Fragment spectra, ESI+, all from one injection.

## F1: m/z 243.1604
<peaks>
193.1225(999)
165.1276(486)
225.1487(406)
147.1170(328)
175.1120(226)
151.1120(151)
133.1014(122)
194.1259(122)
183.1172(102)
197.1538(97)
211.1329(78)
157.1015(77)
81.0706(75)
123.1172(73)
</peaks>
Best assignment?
Ion formula C13H23O4+; adduct and structure open. Estimated probability 1.00. Retention 8.6 min.
Peaks:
  81.0706: C6H9+
  123.1172: C9H15+
  133.1014: C10H13+
  147.1170: C11H15+
  151.1120: C10H15O+
  157.1015: C12H13+
  165.1276: C11H17O+
  175.1120: C12H15O+
  193.1225: C12H17O2+
  197.1538: C12H21O2+
  211.1329: C12H19O3+
  225.1487: C13H21O3+

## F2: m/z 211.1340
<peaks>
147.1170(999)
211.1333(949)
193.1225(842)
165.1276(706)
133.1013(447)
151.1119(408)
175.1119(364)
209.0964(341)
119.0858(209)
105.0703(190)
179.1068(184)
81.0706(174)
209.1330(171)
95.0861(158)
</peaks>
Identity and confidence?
Ion formula C12H19O3+; adduct and structure open. Estimated probability 1.00. Retention 8.6 min.
Peaks:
  81.0706: C6H9+
  95.0861: C7H11+
  105.0703: C8H9+
  119.0858: C9H11+
  133.1013: C10H13+
  147.1170: C11H15+
  151.1119: C10H15O+
  165.1276: C11H17O+
  175.1119: C12H15O+
  179.1068: C11H15O2+
  193.1225: C12H17O2+
  211.1333: C12H19O3+ (precursor)

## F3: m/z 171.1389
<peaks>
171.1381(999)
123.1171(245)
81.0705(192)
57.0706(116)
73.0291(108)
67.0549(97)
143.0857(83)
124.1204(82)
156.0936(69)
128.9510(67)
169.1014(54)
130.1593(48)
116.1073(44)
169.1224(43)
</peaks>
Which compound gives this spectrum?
C10H19O2+; most likely C10H18O2 as [M+H]+. No structure assigned. Estimated probability 0.97. Retention 8.6 min.
Peaks:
  57.0706: C4H9+
  67.0549: C5H7+
  73.0291: C3H5O2+
  81.0705: C6H9+
  123.1171: C9H15+
  171.1381: C10H19O2+ (precursor)

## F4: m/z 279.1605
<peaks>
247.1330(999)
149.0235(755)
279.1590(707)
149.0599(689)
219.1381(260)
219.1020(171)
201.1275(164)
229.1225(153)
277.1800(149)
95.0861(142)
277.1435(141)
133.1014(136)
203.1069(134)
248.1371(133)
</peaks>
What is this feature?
Ion formula C16H23O4+; adduct and structure open. Estimated probability 1.00. Retention 8.6 min.
Peaks:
  95.0861: C7H11+
  133.1014: C10H13+
  149.0235: C8H5O3+
  149.0599: C9H9O2+
  201.1275: C14H17O+
  203.1069: C13H15O2+
  219.1020: C13H15O3+
  219.1381: C14H19O2+
  229.1225: C15H17O2+
  247.1330: C15H19O3+
  279.1590: C16H23O4+ (precursor)

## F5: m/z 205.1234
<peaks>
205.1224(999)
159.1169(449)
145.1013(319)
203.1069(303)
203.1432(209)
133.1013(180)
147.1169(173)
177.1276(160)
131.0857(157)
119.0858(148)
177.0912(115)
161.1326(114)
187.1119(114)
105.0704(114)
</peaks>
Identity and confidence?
Ion formula C13H17O2+; adduct and structure open. Estimated probability 0.99. Retention 8.6 min.
Peaks:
  105.0704: C8H9+
  119.0858: C9H11+
  131.0857: C10H11+
  133.1013: C10H13+
  145.1013: C11H13+
  147.1169: C11H15+
  159.1169: C12H15+
  161.1326: C12H17+
  177.0912: C11H13O2+
  177.1276: C12H17O+
  187.1119: C13H15O+
  205.1224: C13H17O2+ (precursor)

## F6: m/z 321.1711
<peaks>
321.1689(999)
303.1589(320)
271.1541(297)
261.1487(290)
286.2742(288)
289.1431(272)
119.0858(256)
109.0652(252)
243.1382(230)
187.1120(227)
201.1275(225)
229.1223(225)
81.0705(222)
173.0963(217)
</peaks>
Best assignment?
Ion formula C18H25O5+; adduct and structure open. Estimated probability 0.99. Retention 8.6 min.
Peaks:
  81.0705: C6H9+
  109.0652: C7H9O+
  119.0858: C9H11+
  173.0963: C12H13O+
  187.1120: C13H15O+
  201.1275: C14H17O+
  229.1223: C15H17O2+
  243.1382: C16H19O2+
  261.1487: C16H21O3+
  271.1541: C14H23O5+
  289.1431: C17H21O4+
  303.1589: C18H23O4+
  321.1689: C18H25O5+ (precursor)

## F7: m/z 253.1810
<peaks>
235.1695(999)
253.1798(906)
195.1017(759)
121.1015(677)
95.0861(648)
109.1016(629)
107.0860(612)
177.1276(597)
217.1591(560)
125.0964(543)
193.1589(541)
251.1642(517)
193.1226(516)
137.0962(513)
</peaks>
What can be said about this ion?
C15H25O3+; most likely C15H24O3 as [M+H]+. No structure assigned. Estimated probability 0.93. Retention 8.7 min.
Peaks:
  95.0861: C7H11+
  107.0860: C8H11+
  109.1016: C8H13+
  125.0964: C8H13O+
  137.0962: C9H13O+
  177.1276: C12H17O+
  193.1226: C12H17O2+
  193.1589: C13H21O+
  195.1017: C11H15O3+
  217.1591: C15H21O+
  235.1695: C15H23O2+
  253.1798: C15H25O3+ (precursor)

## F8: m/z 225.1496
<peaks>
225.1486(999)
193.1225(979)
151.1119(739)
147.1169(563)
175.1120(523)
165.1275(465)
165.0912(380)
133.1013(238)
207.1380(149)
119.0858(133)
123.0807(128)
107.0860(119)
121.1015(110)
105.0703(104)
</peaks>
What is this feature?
Ion formula C13H21O3+; adduct and structure open. Estimated probability 1.00. Retention 8.7 min.
Peaks:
  105.0703: C8H9+
  107.0860: C8H11+
  119.0858: C9H11+
  123.0807: C8H11O+
  133.1013: C10H13+
  147.1169: C11H15+
  151.1119: C10H15O+
  165.0912: C10H13O2+
  165.1275: C11H17O+
  175.1120: C12H15O+
  193.1225: C12H17O2+
  207.1380: C13H19O2+
  225.1486: C13H21O3+ (precursor)

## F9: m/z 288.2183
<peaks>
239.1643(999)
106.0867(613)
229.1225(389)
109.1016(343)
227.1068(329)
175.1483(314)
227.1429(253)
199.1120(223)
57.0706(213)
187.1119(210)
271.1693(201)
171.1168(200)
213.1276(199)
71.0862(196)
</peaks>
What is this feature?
Ion formula C15H30NO4+; adduct and structure open. Estimated probability 0.98. Retention 8.7 min.
Peaks:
  57.0706: C4H9+
  71.0862: C5H11+
  109.1016: C8H13+
  171.1168: C13H15+
  175.1483: C13H19+
  239.1643: C14H23O3+

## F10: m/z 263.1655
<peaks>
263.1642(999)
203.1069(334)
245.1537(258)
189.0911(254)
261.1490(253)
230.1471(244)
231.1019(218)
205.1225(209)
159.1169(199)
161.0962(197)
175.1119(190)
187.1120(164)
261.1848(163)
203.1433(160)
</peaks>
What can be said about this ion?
Ion formula C16H23O3+; adduct and structure open. Estimated probability 1.00. Retention 8.7 min.
Peaks:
  159.1169: C12H15+
  161.0962: C11H13O+
  175.1119: C12H15O+
  187.1120: C13H15O+
  189.0911: C12H13O2+
  203.1069: C13H15O2+
  203.1433: C14H19O+
  205.1225: C13H17O2+
  245.1537: C16H21O2+
  263.1642: C16H23O3+ (precursor)

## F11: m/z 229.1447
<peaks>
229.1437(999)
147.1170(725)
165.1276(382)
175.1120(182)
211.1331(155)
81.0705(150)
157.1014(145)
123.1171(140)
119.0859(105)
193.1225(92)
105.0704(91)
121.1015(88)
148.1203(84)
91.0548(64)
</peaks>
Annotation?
C12H20O4, [M+H]+: FA 12:2;O2 or an isomer (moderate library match). Retention 8.7 min.
Peaks:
  81.0705: C6H9+
  91.0548: C7H7+
  105.0704: C8H9+
  119.0859: C9H11+
  123.1171: C9H15+
  147.1170: C11H15+
  157.1014: C12H13+
  165.1276: C11H17O+
  175.1120: C12H15O+
  193.1225: C12H17O2+
  229.1437: C12H21O4+ (precursor)

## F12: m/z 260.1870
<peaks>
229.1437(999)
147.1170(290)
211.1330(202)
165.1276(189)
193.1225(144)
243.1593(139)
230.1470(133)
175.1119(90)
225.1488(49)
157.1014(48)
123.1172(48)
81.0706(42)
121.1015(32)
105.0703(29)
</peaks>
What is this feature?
Ion formula C13H26NO4+; adduct and structure open. Estimated probability 1.00. Retention 8.7 min.
Peaks:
  81.0706: C6H9+
  123.1172: C9H15+
  147.1170: C11H15+
  157.1014: C12H13+
  165.1276: C11H17O+
  175.1119: C12H15O+
  193.1225: C12H17O2+
  211.1330: C12H19O3+
  225.1488: C13H21O3+
  229.1437: C12H21O4+
  243.1593: C13H23O4+

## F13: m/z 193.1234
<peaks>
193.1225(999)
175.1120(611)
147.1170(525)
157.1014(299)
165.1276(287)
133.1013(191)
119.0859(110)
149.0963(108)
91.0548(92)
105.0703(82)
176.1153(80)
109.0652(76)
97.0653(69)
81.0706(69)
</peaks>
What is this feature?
Ion formula C12H17O2+; adduct and structure open. Estimated probability 1.00. Retention 8.7 min.
Peaks:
  81.0706: C6H9+
  91.0548: C7H7+
  97.0653: C6H9O+
  105.0703: C8H9+
  109.0652: C7H9O+
  119.0859: C9H11+
  133.1013: C10H13+
  147.1170: C11H15+
  149.0963: C10H13O+
  157.1014: C12H13+
  165.1276: C11H17O+
  175.1120: C12H15O+
  193.1225: C12H17O2+ (precursor)

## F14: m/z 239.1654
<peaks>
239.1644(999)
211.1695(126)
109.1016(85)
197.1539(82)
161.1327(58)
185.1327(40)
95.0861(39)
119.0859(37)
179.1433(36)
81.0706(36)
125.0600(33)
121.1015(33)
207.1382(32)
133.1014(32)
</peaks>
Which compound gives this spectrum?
Ion formula C14H23O3+; adduct and structure open. Estimated probability 1.00. Retention 8.7 min.
Peaks:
  81.0706: C6H9+
  95.0861: C7H11+
  109.1016: C8H13+
  119.0859: C9H11+
  125.0600: C7H9O2+
  133.1014: C10H13+
  161.1327: C12H17+
  179.1433: C12H19O+
  185.1327: C14H17+
  197.1539: C12H21O2+
  207.1382: C13H19O2+
  211.1695: C13H23O2+
  239.1644: C14H23O3+ (precursor)

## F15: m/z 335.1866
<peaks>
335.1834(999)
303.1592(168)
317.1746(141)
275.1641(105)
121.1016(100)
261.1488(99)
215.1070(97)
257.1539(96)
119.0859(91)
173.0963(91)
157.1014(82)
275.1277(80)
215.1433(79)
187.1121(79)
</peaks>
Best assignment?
Not annotated. Retention 8.7 min.

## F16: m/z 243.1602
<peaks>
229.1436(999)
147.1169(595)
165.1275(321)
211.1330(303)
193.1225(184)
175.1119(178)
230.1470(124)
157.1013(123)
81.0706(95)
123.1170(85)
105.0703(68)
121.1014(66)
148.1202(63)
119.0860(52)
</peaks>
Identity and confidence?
Ion formula C13H23O4+; adduct and structure open. Estimated probability 1.00. Retention 8.7 min.
Peaks:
  81.0706: C6H9+
  105.0703: C8H9+
  119.0860: C9H11+
  123.1170: C9H15+
  147.1169: C11H15+
  157.1013: C12H13+
  165.1275: C11H17O+
  175.1119: C12H15O+
  193.1225: C12H17O2+
  211.1330: C12H19O3+
  229.1436: C12H21O4+

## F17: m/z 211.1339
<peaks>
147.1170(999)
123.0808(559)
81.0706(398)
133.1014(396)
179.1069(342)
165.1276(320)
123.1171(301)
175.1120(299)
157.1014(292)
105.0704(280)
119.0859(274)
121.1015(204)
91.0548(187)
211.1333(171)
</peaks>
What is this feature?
Ion formula C12H19O3+; adduct and structure open. Estimated probability 1.00. May be an in-source fragment of F11. Retention 8.7 min.
Peaks:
  81.0706: C6H9+
  91.0548: C7H7+
  105.0704: C8H9+
  119.0859: C9H11+
  123.0808: C8H11O+
  123.1171: C9H15+
  133.1014: C10H13+
  147.1170: C11H15+
  157.1014: C12H13+
  165.1276: C11H17O+
  175.1120: C12H15O+
  179.1069: C11H15O2+
  211.1333: C12H19O3+ (precursor)

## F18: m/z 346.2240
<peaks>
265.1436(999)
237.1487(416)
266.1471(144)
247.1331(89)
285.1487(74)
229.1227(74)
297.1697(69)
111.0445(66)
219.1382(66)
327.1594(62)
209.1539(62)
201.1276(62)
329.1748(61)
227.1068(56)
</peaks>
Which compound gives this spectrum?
C17H32NO6+; most likely C17H28O6 as [M+NH4]+. No structure assigned. Estimated probability 0.97. Retention 8.7 min.
Peaks:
  111.0445: C6H7O2+
  201.1276: C14H17O+
  209.1539: C13H21O2+
  219.1382: C14H19O2+
  229.1227: C15H17O2+
  237.1487: C14H21O3+
  247.1331: C15H19O3+
  265.1436: C15H21O4+
  297.1697: C16H25O5+

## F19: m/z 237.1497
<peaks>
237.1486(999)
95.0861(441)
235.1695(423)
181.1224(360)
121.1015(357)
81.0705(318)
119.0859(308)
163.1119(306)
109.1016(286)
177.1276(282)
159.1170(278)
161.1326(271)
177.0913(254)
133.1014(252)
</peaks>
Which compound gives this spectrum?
C14H21O3+; most likely C14H20O3 as [M+H]+. No structure assigned. Estimated probability 0.91. Retention 8.7 min.
Peaks:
  81.0705: C6H9+
  95.0861: C7H11+
  109.1016: C8H13+
  119.0859: C9H11+
  133.1014: C10H13+
  159.1170: C12H15+
  161.1326: C12H17+
  163.1119: C11H15O+
  177.0913: C11H13O2+
  177.1276: C12H17O+
  181.1224: C11H17O2+
  237.1486: C14H21O3+ (precursor)

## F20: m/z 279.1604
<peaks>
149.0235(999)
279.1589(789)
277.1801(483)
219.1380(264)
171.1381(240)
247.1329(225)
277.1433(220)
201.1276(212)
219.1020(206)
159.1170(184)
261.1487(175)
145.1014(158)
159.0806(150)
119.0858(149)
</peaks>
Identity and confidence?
C16H23O4+; most likely C16H22O4 as [M+H]+. No structure assigned. Estimated probability 0.94. Retention 8.7 min.
Peaks:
  119.0858: C9H11+
  145.1014: C11H13+
  149.0235: C8H5O3+
  159.0806: C11H11O+
  159.1170: C12H15+
  171.1381: C10H19O2+
  201.1276: C14H17O+
  219.1020: C13H15O3+
  219.1380: C14H19O2+
  247.1329: C15H19O3+
  261.1487: C16H21O3+
  279.1589: C16H23O4+ (precursor)

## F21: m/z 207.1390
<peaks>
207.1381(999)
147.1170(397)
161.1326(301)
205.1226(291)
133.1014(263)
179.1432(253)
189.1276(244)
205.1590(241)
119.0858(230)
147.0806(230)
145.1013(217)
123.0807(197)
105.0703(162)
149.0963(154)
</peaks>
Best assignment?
Ion formula C13H19O2+; adduct and structure open. Estimated probability 1.00. Retention 8.8 min.
Peaks:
  105.0703: C8H9+
  119.0858: C9H11+
  123.0807: C8H11O+
  133.1014: C10H13+
  145.1013: C11H13+
  147.0806: C10H11O+
  147.1170: C11H15+
  149.0963: C10H13O+
  161.1326: C12H17+
  179.1432: C12H19O+
  189.1276: C13H17O+
  207.1381: C13H19O2+ (precursor)

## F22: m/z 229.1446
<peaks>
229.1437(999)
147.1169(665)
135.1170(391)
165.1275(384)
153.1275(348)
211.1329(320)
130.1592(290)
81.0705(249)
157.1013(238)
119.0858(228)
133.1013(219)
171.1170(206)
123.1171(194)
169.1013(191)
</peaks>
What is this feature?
Ion formula C12H21O4+; adduct and structure open. Estimated probability 1.00. Co-elutes with F16, which gives this ion as a fragment: possibly formed in the source. Retention 8.8 min.
Peaks:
  81.0705: C6H9+
  119.0858: C9H11+
  123.1171: C9H15+
  133.1013: C10H13+
  135.1170: C10H15+
  147.1169: C11H15+
  153.1275: C10H17O+
  157.1013: C12H13+
  165.1275: C11H17O+
  211.1329: C12H19O3+
  229.1437: C12H21O4+ (precursor)

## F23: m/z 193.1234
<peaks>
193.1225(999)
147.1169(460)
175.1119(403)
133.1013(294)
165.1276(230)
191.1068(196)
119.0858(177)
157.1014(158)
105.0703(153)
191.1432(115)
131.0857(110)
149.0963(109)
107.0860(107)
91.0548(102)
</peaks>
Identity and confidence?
Ion formula C12H17O2+; adduct and structure open. Estimated probability 1.00. Retention 8.8 min.
Peaks:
  91.0548: C7H7+
  105.0703: C8H9+
  107.0860: C8H11+
  119.0858: C9H11+
  131.0857: C10H11+
  133.1013: C10H13+
  147.1169: C11H15+
  149.0963: C10H13O+
  157.1014: C12H13+
  165.1276: C11H17O+
  175.1119: C12H15O+
  193.1225: C12H17O2+ (precursor)

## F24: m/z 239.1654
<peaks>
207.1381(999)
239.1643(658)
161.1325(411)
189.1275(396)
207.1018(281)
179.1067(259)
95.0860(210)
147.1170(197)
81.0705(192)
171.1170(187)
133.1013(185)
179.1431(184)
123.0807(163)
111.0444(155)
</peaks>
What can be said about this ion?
Ion formula C14H23O3+; adduct and structure open. Estimated probability 1.00. Retention 8.8 min.
Peaks:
  81.0705: C6H9+
  95.0860: C7H11+
  111.0444: C6H7O2+
  123.0807: C8H11O+
  133.1013: C10H13+
  147.1170: C11H15+
  161.1325: C12H17+
  171.1170: C13H15+
  179.1067: C11H15O2+
  179.1431: C12H19O+
  189.1275: C13H17O+
  207.1381: C13H19O2+
  239.1643: C14H23O3+ (precursor)

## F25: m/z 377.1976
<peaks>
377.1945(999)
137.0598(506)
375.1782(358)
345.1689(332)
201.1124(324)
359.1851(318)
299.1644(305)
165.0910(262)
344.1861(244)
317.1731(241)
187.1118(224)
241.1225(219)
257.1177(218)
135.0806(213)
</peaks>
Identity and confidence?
C21H29O6+; most likely C21H28O6 as [M+H]+. No structure assigned. Estimated probability 0.92. Retention 8.8 min.
Structure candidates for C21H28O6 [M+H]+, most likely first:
  picrasin B, COC1=C(C)C2CC(=O)OC3CC4C(C)CC(O)C(=O)C4(C)C(C1=O)C32C (8%)
  12alpha-Hydroxy-13,18-dehydroparain, C=C1C(O)C(O)C2C3(C)C(=O)C(OC)=CC(C)C3CC3OC(=O)CC1C32C (4%)
  something else (88%)
Peaks:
  135.0806: C9H11O+
  137.0598: C8H9O2+
  165.0910: C10H13O2+
  187.1118: C13H15O+
  201.1124: C10H17O4+
  241.1225: C16H17O2+
  257.1177: C16H17O3+
  299.1644: C19H23O3+
  345.1689: C20H25O5+
  359.1851: C21H27O5+
  377.1945: C21H29O6+ (precursor)

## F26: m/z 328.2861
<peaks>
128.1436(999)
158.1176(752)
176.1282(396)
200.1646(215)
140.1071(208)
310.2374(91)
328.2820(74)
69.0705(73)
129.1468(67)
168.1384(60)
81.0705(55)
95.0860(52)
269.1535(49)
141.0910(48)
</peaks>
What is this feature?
Ion formula C19H38NO3+; adduct and structure open. Estimated probability 0.97. Retention 8.8 min.
Peaks:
  69.0705: C5H9+
  81.0705: C6H9+
  95.0860: C7H11+
  128.1436: C8H18N+
  140.1071: C8H14NO+
  141.0910: C8H13O2+
  158.1176: C8H16NO2+
  168.1384: C10H18NO+
  176.1282: C8H18NO3+
  200.1646: C11H22NO2+
  328.2820: C19H38NO3+ (precursor)

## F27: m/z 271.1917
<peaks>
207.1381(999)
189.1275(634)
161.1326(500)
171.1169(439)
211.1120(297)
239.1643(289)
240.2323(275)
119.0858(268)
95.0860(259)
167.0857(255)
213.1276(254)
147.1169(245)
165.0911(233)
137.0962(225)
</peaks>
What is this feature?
C15H27O4+; most likely C15H26O4 as [M+H]+. No structure assigned. Estimated probability 0.96. Retention 8.8 min.
Peaks:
  95.0860: C7H11+
  119.0858: C9H11+
  137.0962: C9H13O+
  147.1169: C11H15+
  161.1326: C12H17+
  171.1169: C13H15+
  189.1275: C13H17O+
  207.1381: C13H19O2+
  239.1643: C14H23O3+

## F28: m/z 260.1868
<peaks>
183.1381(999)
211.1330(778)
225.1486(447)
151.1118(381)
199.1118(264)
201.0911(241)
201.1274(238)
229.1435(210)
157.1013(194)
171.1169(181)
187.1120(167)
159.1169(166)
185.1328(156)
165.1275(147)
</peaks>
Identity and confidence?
C13H26NO4+; most likely C13H22O4 as [M+NH4]+. No structure assigned. Estimated probability 0.98. Retention 8.8 min.
Peaks:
  151.1118: C10H15O+
  157.1013: C12H13+
  159.1169: C12H15+
  165.1275: C11H17O+
  171.1169: C13H15+
  183.1381: C11H19O2+
  211.1330: C12H19O3+
  225.1486: C13H21O3+
  229.1435: C12H21O4+

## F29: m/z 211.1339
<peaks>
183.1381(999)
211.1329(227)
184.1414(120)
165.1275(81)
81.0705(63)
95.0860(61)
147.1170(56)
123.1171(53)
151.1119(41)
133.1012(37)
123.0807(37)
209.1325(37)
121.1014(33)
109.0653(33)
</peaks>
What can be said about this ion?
Ion formula C12H19O3+; adduct and structure open. Estimated probability 1.00. Retention 8.8 min.
Peaks:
  81.0705: C6H9+
  95.0860: C7H11+
  123.1171: C9H15+
  147.1170: C11H15+
  151.1119: C10H15O+
  165.1275: C11H17O+
  183.1381: C11H19O2+
  211.1329: C12H19O3+ (precursor)

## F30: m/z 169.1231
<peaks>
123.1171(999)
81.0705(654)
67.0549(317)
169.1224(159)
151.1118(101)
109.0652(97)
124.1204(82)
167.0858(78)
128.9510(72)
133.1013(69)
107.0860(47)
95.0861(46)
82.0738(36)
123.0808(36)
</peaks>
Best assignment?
Ion formula C10H17O2+; adduct and structure open. Estimated probability 1.00. Retention 8.8 min.
Peaks:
  67.0549: C5H7+
  81.0705: C6H9+
  95.0861: C7H11+
  107.0860: C8H11+
  109.0652: C7H9O+
  123.1171: C9H15+
  133.1013: C10H13+
  151.1118: C10H15O+
  169.1224: C10H17O2+ (precursor)

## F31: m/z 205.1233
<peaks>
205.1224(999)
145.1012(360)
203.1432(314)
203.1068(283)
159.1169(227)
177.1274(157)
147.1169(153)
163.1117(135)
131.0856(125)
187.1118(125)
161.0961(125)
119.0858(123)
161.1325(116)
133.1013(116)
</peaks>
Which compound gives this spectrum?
Ion formula C13H17O2+; adduct and structure open. Estimated probability 0.99. Retention 8.8 min.
Peaks:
  119.0858: C9H11+
  131.0856: C10H11+
  133.1013: C10H13+
  145.1012: C11H13+
  147.1169: C11H15+
  159.1169: C12H15+
  161.0961: C11H13O+
  161.1325: C12H17+
  163.1117: C11H15O+
  177.1274: C12H17O+
  187.1118: C13H15O+
  205.1224: C13H17O2+ (precursor)

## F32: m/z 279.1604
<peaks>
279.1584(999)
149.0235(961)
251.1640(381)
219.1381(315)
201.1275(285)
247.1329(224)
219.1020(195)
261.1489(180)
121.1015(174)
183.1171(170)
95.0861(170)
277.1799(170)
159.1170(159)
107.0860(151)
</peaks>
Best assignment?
Ion formula C16H23O4+; adduct and structure open. Estimated probability 1.00. Retention 8.8 min.
Peaks:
  95.0861: C7H11+
  107.0860: C8H11+
  149.0235: C8H5O3+
  159.1170: C12H15+
  183.1171: C14H15+
  201.1275: C14H17O+
  219.1020: C13H15O3+
  219.1381: C14H19O2+
  247.1329: C15H19O3+
  251.1640: C15H23O3+
  261.1489: C16H21O3+
  279.1584: C16H23O4+ (precursor)

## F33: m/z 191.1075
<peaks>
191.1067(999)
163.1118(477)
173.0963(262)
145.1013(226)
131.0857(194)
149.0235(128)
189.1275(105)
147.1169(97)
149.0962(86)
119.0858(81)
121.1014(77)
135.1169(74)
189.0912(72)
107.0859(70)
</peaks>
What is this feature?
Ion formula C12H15O2+; adduct and structure open. Estimated probability 1.00. Retention 8.8 min.
Peaks:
  107.0859: C8H11+
  119.0858: C9H11+
  131.0857: C10H11+
  135.1169: C10H15+
  145.1013: C11H13+
  147.1169: C11H15+
  149.0962: C10H13O+
  163.1118: C11H15O+
  173.0963: C12H13O+
  191.1067: C12H15O2+ (precursor)

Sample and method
Listed for the study as a whole: Synechococcus, environmental samples
Mass spectrometer: Q Exactive HF-X
Preparation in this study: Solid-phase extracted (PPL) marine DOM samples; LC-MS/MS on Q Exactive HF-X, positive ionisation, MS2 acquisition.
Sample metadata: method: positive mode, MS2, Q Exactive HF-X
Study: DOM Interlab-LCMS 2021 - lab 18
